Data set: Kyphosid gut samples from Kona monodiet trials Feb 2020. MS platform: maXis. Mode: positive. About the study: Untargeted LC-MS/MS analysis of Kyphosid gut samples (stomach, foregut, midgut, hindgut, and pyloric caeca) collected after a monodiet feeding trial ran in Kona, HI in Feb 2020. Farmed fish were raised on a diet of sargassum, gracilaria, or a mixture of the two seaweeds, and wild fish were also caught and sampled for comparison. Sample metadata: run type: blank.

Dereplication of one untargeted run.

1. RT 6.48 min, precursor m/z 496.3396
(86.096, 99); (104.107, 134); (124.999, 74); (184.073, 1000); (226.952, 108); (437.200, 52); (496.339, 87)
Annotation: Lipid: LPC 16:0 (C24H50NO7P, [M+H]+). The spectrum gives chain length, not branching or attachment site.
Fragment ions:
86.096: C5H12N+
104.107: C5H14NO+
184.073: C5H15NO4P+
496.339: precursor

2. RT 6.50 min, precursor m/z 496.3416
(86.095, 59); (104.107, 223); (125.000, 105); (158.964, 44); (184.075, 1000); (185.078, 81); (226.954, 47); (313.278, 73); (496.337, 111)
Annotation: [M+H]+ of LPC 16:0, C24H50NO7P (rule-based lipid annotation).
Fragment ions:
104.107: C5H14NO+
125.000: C2H6O4P+
496.337: precursor

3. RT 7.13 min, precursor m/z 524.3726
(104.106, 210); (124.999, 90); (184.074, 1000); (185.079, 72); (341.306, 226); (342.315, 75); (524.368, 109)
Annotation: [M+H]+ of LPC 18:0, C26H54NO7P (rule-based lipid annotation).
Fragment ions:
124.999: C2H6O4P+
184.074: C5H15NO4P+
341.306: C21H41O3+
342.315: C24H40N+
524.368: precursor

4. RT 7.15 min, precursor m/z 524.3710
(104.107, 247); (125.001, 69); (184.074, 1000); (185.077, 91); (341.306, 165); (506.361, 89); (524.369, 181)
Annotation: Level 3: LPC 18:0 | C26H54NO7P | [M+H]+.
Fragment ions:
104.107: C5H14NO+
184.074: C5H15NO4P+
341.306: C21H41O3+
506.361: C26H53NO6P+ (H2O lost)
524.369: precursor

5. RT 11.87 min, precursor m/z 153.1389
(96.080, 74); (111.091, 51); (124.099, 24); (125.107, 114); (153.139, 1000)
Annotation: Ion formula C9H17N2+; adduct and structure open. Class: Azepanes. Estimated probability 0.99.
Fragment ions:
96.080: C6H10N+ (C3H7N lost)
111.091: C6H11N2+ (C3H6 lost)
125.107: C7H13N2+ (C2H4 lost)
153.139: precursor
